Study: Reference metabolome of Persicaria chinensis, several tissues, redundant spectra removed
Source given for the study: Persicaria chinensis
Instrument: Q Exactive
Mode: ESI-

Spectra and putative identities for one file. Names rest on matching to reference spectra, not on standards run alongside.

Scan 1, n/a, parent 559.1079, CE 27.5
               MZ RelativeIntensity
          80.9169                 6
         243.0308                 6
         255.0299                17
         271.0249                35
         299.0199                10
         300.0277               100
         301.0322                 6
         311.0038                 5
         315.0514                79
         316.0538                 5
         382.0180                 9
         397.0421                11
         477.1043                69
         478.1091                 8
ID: No confident match or formula.

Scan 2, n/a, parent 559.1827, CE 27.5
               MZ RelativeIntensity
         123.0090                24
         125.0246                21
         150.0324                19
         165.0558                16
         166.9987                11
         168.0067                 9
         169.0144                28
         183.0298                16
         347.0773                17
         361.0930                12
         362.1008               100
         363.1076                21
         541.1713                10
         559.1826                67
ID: The ion is C28H31O12-. Confidence 0.90.
Fragment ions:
  125.0246 C6H5O3-
  150.0324 C8H6O3-•
  165.0558 C9H9O3-
  169.0144 C7H5O5-
  183.0298 C8H7O5-
  347.0773 C17H15O8-
  361.0930 C18H17O8-
  362.1008 C18H18O8-•
  541.1713 C28H29O11- (loss of H2O)
  559.1826 C28H31O12- precursor

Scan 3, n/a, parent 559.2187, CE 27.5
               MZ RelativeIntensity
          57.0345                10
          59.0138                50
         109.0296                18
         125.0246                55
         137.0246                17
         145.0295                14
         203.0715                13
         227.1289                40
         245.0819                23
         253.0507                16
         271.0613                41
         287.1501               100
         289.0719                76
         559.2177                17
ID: The ion is C29H35O11-. Confidence 0.98.
Fragment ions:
  57.0345 C3H5O-
  59.0138 C2H3O2-
  109.0296 C6H5O2-
  125.0246 C6H5O3-
  137.0246 C7H5O3-
  145.0295 C9H5O2-
  203.0715 C12H11O3-
  227.1289 C12H19O4-
  245.0819 C14H13O4-
  253.0507 C15H9O4-
  271.0613 C15H11O5-
  287.1501 C14H23O6-
  289.0719 C15H13O6-
  559.2177 C29H35O11- precursor

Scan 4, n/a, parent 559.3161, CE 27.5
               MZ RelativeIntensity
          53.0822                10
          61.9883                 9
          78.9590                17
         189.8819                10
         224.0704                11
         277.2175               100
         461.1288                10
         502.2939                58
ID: Unknown.

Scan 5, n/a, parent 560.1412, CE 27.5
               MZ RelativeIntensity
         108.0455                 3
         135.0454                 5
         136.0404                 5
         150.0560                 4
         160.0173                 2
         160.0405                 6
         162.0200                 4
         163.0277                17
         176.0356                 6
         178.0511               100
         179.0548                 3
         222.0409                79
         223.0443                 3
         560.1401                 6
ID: Ion formula probably C26H26NO13-. Confidence 0.51.
Fragment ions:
  135.0454 C8H7O2-
  136.0404 C7H6NO2-
  160.0405 C9H6NO2-
  163.0277 C8H5NO3-•
  176.0356 C9H6NO3-
  178.0511 C9H8NO3-
  222.0409 C10H8NO5-
  560.1401 C26H26NO13- precursor

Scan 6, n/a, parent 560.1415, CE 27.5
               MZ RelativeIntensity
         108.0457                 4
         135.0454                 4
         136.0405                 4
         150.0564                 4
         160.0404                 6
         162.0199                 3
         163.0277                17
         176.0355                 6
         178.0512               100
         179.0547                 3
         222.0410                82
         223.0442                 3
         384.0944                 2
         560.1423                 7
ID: Ion formula probably C26H26NO13-. Confidence 0.51.
Fragment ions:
  135.0454 C8H7O2-
  136.0405 C7H6NO2-
  150.0564 C8H8NO2-
  160.0404 C9H6NO2-
  163.0277 C8H5NO3-•
  176.0355 C9H6NO3-
  178.0512 C9H8NO3-
  222.0410 C10H8NO5-
  560.1423 C26H26NO13- precursor

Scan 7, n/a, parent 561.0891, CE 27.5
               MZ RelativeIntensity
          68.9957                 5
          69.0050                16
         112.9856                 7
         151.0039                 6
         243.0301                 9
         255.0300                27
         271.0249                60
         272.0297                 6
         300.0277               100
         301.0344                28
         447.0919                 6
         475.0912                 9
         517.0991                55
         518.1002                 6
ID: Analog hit: Quercetin 3-O-malonylglucoside | O=C(O)CC(=O)OCC1OC(Oc2c(-c3ccc(O)c(O)c3)oc3cc(O)cc(O)c3c2=O)C(O)C(O)C1O | [M-H]- | delta +12.0000 | +C. Likely C25H22O15, observed as [M-H]-. The formula is firmer than the structure.
Fragment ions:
  243.0301 C13H7O5-
  300.0277 C15H8O7-•
  517.0991 C24H21O13- (loss of CO2)

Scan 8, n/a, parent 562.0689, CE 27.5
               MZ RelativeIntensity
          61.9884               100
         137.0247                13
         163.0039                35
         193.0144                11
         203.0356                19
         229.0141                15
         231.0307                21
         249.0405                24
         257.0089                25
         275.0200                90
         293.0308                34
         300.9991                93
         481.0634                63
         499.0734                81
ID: The ion is best explained as C20H20NO18-.
Fragment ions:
  137.0247 C7H5O3-
  193.0144 C9H5O5-
  203.0356 C11H7O4-
  231.0307 C12H7O5-
  249.0405 C12H9O6-
  275.0200 C13H7O7-
  293.0308 C13H9O8-

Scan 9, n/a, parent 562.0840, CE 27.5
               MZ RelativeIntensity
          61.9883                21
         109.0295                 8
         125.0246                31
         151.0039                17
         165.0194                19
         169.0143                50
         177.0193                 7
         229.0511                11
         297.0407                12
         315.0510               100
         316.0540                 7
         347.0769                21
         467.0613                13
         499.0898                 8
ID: Level 4: C24H20NO15-.
Fragment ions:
  109.0295 C6H5O2-
  125.0246 C6H5O3-
  165.0194 C8H5O4-
  169.0143 C7H5O5-
  177.0193 C9H5O4-
  229.0511 C13H9O4-
  297.0407 C16H9O6-
  315.0510 C16H11O7-
  347.0769 C17H15O8-
  467.0613 C23H15O11- (loss of CH5NO4)

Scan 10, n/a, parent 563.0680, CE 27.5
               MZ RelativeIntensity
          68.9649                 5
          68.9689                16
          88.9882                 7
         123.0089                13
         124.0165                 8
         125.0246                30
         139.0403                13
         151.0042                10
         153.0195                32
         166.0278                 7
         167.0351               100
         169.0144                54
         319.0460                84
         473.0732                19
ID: Likely formula C24H20O16 ([M-H]-, ion C24H19O16-). Confidence 0.75.
Fragment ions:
  88.9882 C2HO4-
  125.0246 C6H5O3-
  139.0403 C7H7O3-
  153.0195 C7H5O4-
  167.0351 C8H7O4-
  169.0144 C7H5O5-
  319.0460 C15H11O8-
  473.0732 C22H17O12- (loss of C2H2O4)

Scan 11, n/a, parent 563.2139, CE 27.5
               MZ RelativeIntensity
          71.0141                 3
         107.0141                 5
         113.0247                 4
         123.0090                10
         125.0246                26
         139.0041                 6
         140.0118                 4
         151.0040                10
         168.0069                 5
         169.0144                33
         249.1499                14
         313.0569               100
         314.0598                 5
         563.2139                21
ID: Likely formula C28H36O12 ([M-H]-, ion C28H35O12-). Confidence 0.99.
Fragment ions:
  125.0246 C6H5O3-
  169.0144 C7H5O5-
  249.1499 C15H21O3-
  313.0569 C13H13O9-
  563.2139 C28H35O12- precursor

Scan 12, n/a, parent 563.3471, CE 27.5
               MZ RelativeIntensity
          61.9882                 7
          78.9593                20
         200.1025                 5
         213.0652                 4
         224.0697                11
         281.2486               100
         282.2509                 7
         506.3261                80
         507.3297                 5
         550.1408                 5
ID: Likely formula C27H53N2O8P ([M-H]-, ion C27H52N2O8P-). Likely class: Glycerophospholipids. Confidence 0.96.
Fragment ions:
  78.9593 O3P-
  213.0652 C5H14N2O5P-
  224.0697 C7H15NO5P-
  281.2486 C18H33O2-
  506.3261 C25H49NO7P- (loss of C2H3NO)
Chance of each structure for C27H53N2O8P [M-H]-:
  CCCCCCCCC=CCCCCCCCC(=O)OCC(COP(=O)(O)OCCN(C)C)OC(=O)NC (in silico) 0.13
  other 0.87

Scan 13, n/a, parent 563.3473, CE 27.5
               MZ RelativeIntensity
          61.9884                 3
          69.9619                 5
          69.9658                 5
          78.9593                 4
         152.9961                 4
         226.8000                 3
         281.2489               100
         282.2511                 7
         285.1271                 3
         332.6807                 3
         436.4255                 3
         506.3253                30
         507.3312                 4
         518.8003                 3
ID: Likely formula C27H53N2O8P ([M-H]-, ion C27H52N2O8P-). Confidence 0.95.
Fragment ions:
  78.9593 O3P-
  152.9961 C3H6O5P-
  281.2489 C18H33O2-
  506.3253 C25H49NO7P- (loss of C2H3NO)
Chance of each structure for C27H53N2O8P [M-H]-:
  CCCCCCCCC=CCCCCCCCC(=O)OCC(COP(=O)(O)OCCN(C)C)OC(=O)NC (in silico) 0.13
  other 0.87

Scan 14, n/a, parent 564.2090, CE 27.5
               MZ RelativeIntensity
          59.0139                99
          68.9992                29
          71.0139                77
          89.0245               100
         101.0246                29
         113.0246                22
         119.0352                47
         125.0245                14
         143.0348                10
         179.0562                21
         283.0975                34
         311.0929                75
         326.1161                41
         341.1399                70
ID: Ion formula probably C27H34NO12-. Confidence 0.63.
Fragment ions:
  59.0139 C2H3O2-
  68.9992 C3HO2-
  71.0139 C3H3O2-
  89.0245 C3H5O3-
  101.0246 C4H5O3-
  113.0246 C5H5O3-
  119.0352 C4H7O4-
  125.0245 C6H5O3-
  143.0348 C6H7O4-
  179.0562 C6H11O6-
  283.0975 C17H15O4-
  311.0929 C18H15O5-
  326.1161 C19H18O5-•
  341.1399 C20H21O5-

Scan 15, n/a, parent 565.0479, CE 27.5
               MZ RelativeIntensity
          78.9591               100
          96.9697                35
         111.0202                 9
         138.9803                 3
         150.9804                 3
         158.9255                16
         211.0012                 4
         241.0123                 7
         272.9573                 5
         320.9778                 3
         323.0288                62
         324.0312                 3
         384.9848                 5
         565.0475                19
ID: [M-H]- of Uridine diphosphate glucose (C15H24N2O17P2); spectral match. O=c1ccn(C2OC(COP(=O)(O)OP(=O)(O)OC3OC(CO)C(O)C(O)C3O)C(O)C2O)c(=O)[nH]1 No standard was run, so an isomer is possible. Compound class: Nucleosides, nucleotides, and analogues > Pyrimidine nucleotides.
Fragment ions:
  78.9591 O3P-
  96.9697 H2O4P-
  111.0202 C4H3N2O2-
  138.9803 C2H4O5P-
  150.9804 C3H4O5P-
  211.0012 C5H8O7P-
  241.0123 C6H10O8P-
  272.9573 C5H7O9P2-
  323.0288 C9H12N2O9P-
  384.9848 C9H11N2O11P2-
  565.0475 C15H23N2O17P2- precursor

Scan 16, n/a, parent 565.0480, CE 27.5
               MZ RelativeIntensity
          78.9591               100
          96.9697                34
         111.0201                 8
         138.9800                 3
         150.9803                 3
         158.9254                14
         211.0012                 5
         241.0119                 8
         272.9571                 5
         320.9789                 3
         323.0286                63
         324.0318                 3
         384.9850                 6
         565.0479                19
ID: [M-H]- of Uridine diphosphate glucose (C15H24N2O17P2); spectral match. O=c1ccn(C2OC(COP(=O)(O)OP(=O)(O)OC3OC(CO)C(O)C(O)C3O)C(O)C2O)c(=O)[nH]1 Regioisomers cannot be ruled out by MS2. Class: Nucleosides, nucleotides, and analogues / Pyrimidine nucleotides.
Fragment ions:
  78.9591 O3P-
  96.9697 H2O4P-
  111.0201 C4H3N2O2-
  138.9800 C2H4O5P-
  150.9803 C3H4O5P-
  211.0012 C5H8O7P-
  241.0119 C6H10O8P-
  272.9571 C5H7O9P2-
  320.9789 C6H11O11P2-
  323.0286 C9H12N2O9P-
  384.9850 C9H11N2O11P2-
  565.0479 C15H23N2O17P2- precursor

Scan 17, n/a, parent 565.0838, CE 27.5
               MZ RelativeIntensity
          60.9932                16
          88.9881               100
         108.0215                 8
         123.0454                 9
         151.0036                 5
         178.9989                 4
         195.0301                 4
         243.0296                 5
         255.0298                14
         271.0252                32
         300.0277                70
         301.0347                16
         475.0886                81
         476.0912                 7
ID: The ion is C24H21O16-. Likely class: Flavonoids. Confidence 0.94.
Fragment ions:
  60.9932 CHO3-
  88.9881 C2HO4-
  123.0454 C7H7O2-
  195.0301 C9H7O5-
  243.0296 C13H7O5-
  300.0277 C15H8O7-•
  475.0886 C22H19O12- (loss of C2H2O4)

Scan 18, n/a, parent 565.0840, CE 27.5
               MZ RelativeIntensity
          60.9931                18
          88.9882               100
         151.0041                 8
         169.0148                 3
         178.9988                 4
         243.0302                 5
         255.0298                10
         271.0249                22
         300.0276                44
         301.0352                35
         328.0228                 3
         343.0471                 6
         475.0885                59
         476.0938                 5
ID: The ion is C24H21O16-. Confidence 0.94.
Fragment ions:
  60.9931 CHO3-
  88.9882 C2HO4-
  243.0302 C13H7O5-
  300.0276 C15H8O7-•
  301.0352 C15H9O7-
  343.0471 C17H11O8-
  475.0885 C22H19O12- (loss of C2H2O4)

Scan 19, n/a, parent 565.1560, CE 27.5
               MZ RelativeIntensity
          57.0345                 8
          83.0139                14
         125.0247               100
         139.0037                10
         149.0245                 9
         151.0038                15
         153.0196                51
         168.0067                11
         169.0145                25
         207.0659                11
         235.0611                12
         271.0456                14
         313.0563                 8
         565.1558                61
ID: Likely formula C26H30O14 ([M-H]-, ion C26H29O14-). Confidence 0.77.
Fragment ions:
  57.0345 C3H5O-
  83.0139 C4H3O2-
  125.0247 C6H5O3-
  149.0245 C8H5O3-
  153.0196 C7H5O4-
  168.0067 C7H4O5-•
  169.0145 C7H5O5-
  207.0659 C11H11O4-
  235.0611 C12H11O5-
  271.0456 C11H11O8-
  313.0563 C13H13O9-
  565.1558 C26H29O14- precursor

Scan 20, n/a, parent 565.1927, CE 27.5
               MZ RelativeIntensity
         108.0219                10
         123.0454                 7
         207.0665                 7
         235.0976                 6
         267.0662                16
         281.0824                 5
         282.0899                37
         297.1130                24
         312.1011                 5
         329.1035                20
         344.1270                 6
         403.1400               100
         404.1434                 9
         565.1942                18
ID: Likely formula C27H34O13 ([M-H]-, ion C27H33O13-). Confidence 0.99.
Fragment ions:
  123.0454 C7H7O2-
  207.0665 C11H11O4-
  235.0976 C13H15O4-
  267.0662 C16H11O4-
  281.0824 C17H13O4-
  282.0899 C17H14O4-•
  297.1130 C18H17O4-
  329.1035 C18H17O6-
  403.1400 C21H23O8-
  565.1942 C27H33O13- precursor

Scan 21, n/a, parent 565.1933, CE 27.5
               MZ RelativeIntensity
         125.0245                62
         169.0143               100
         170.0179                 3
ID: Likely formula C27H34O13 ([M-H]-, ion C27H33O13-). Confidence 0.88.
Fragment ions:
  125.0245 C6H5O3-
  169.0143 C7H5O5-

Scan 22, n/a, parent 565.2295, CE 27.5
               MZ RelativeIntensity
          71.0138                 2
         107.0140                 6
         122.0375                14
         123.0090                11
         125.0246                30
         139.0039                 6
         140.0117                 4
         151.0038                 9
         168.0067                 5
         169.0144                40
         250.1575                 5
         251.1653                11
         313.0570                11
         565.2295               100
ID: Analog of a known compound (CC1=CC(=O)CC(C)(C)C1CCC(C)OC1OC(COC(=O)c2cc(O)c(O)c(O)c2)C(O)C(O)C1O); mass difference +42.0106, +C2H2O. That gives C28H38O12 ([M-H]-). The scaffold is a hypothesis.
Fragment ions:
  71.0138 C3H3O2-
  125.0246 C6H5O3-
  140.0117 C6H4O4-•
  168.0067 C7H4O5-•
  169.0144 C7H5O5-
  251.1653 C15H23O3-
  565.2295 C28H37O12- precursor

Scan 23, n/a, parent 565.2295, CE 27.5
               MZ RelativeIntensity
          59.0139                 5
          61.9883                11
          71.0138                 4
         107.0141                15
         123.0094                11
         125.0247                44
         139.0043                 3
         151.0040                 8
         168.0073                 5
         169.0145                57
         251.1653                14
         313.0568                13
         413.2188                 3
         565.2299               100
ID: The ion is C28H37O12-. Confidence 1.00.
Fragment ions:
  59.0139 C2H3O2-
  71.0138 C3H3O2-
  125.0247 C6H5O3-
  169.0145 C7H5O5-
  251.1653 C15H23O3-
  313.0568 C13H13O9-
  413.2188 C21H33O8-
  565.2299 C28H37O12- precursor

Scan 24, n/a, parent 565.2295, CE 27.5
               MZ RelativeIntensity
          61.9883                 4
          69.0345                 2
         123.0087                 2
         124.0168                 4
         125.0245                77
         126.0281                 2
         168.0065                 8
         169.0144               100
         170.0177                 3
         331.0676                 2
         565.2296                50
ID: Likely formula C28H38O12 ([M-H]-, ion C28H37O12-). Confidence 0.97.
Fragment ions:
  125.0245 C6H5O3-
  169.0144 C7H5O5-
  565.2296 C28H37O12- precursor

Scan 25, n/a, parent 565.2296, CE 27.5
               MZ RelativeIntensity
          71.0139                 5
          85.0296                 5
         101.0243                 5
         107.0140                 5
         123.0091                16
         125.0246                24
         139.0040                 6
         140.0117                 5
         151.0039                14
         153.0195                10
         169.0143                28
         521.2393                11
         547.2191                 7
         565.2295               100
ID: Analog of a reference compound (CC1=CC(=O)CC(C)(C)C1CCC(C)OC1OC(COC(=O)c2cc(O)c(O)c(O)c2)C(O)C(O)C1O); mass difference +42.0106, +C2H2O. Formula C28H38O12, [M-H]-. The formula is firmer than the structure.
Fragment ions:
  71.0139 C3H3O2-
  85.0296 C4H5O2-
  101.0243 C4H5O3-
  125.0246 C6H5O3-
  140.0117 C6H4O4-•
  153.0195 C7H5O4-
  169.0143 C7H5O5-
  565.2295 C28H37O12- precursor

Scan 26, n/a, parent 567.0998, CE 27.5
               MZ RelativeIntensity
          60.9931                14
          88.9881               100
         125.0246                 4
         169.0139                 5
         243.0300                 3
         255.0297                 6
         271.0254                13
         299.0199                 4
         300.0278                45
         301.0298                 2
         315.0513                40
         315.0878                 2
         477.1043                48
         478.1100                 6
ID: Ion formula probably C24H23O16-. Confidence 0.66.
Fragment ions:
  60.9931 CHO3-
  88.9881 C2HO4-
  169.0139 C7H5O5-
  300.0278 C15H8O7-•
  315.0513 C16H11O7-
  477.1043 C22H21O12- (loss of C2H2O4)

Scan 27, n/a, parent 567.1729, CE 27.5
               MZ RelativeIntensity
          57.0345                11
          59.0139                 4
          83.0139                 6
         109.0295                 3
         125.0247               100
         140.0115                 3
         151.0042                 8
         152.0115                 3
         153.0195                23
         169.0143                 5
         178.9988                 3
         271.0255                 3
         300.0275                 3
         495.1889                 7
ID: Likely formula C26H32O14 ([M-H]-, ion C26H31O14-). Confidence 0.85.
Fragment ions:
  57.0345 C3H5O-
  59.0139 C2H3O2-
  83.0139 C4H3O2-
  125.0247 C6H5O3-
  153.0195 C7H5O4-
  169.0143 C7H5O5-
  495.1889 C24H31O11- (loss of C2O3)

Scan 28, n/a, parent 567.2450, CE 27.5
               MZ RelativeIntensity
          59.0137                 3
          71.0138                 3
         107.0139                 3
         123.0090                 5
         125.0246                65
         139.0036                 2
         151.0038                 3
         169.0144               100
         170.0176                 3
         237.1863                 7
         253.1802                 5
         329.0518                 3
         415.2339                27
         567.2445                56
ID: The ion is C28H39O12-. Confidence 0.96.
Fragment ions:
  125.0246 C6H5O3-
  169.0144 C7H5O5-
  237.1863 C15H25O2-
  415.2339 C21H35O8-
  567.2445 C28H39O12- precursor

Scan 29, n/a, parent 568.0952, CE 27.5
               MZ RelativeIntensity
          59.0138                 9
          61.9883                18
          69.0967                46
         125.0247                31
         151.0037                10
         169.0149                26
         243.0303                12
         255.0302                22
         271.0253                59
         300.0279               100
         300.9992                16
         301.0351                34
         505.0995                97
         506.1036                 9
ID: The ion is best explained as C15H28N3O16P2-.
Fragment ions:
  59.0138 C2H3O2-
  125.0247 C6H5O3-
  169.0149 C7H5O5-
  300.0279 C11H11NO7P-

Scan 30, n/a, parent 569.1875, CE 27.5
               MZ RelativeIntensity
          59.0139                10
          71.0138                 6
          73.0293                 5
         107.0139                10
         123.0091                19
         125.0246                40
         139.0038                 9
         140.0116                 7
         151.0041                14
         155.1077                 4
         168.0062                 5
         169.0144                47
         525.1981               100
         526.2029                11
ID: Ion formula probably C26H33O14-. Confidence 0.83.
Fragment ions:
  59.0139 C2H3O2-
  71.0138 C3H3O2-
  73.0293 C3H5O2-
  125.0246 C6H5O3-
  155.1077 C9H15O2-
  169.0144 C7H5O5-
  525.1981 C25H33O12- (loss of CO2)

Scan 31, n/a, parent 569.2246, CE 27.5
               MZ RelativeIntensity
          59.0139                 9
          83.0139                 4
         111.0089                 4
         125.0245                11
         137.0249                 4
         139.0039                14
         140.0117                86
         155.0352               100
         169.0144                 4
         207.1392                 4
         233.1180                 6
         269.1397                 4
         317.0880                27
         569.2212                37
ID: Ion formula probably C27H37O13-. Confidence 0.83.
Fragment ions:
  59.0139 C2H3O2-
  111.0089 C5H3O3-
  125.0245 C6H5O3-
  140.0117 C6H4O4-•
  155.0352 C7H7O4-
  207.1392 C13H19O2-
  233.1180 C14H17O3-
  269.1397 C14H21O5-
  317.0880 C13H17O9-
  569.2212 C27H37O13- precursor

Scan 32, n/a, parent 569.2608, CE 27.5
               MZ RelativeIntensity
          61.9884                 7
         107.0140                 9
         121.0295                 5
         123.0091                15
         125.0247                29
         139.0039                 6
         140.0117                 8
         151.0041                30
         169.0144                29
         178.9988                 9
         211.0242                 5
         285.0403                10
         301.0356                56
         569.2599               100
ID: The ion is C28H41O12-. Confidence 0.96.
Fragment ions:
  121.0295 C7H5O2-
  125.0247 C6H5O3-
  140.0117 C6H4O4-•
  169.0144 C7H5O5-
  211.0242 C9H7O6-
  285.0403 C15H9O6-
  301.0356 C15H9O7-
  569.2599 C28H41O12- precursor

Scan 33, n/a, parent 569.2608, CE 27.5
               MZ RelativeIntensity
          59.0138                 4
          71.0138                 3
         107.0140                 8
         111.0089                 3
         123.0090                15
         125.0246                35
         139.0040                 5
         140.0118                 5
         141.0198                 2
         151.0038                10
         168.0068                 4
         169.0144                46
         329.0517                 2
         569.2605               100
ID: The ion is C28H41O12-. Confidence 0.96.
Fragment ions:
  59.0138 C2H3O2-
  71.0138 C3H3O2-
  111.0089 C5H3O3-
  125.0246 C6H5O3-
  140.0118 C6H4O4-•
  141.0198 C6H5O4-
  169.0144 C7H5O5-
  329.0517 C13H13O10-
  569.2605 C28H41O12- precursor
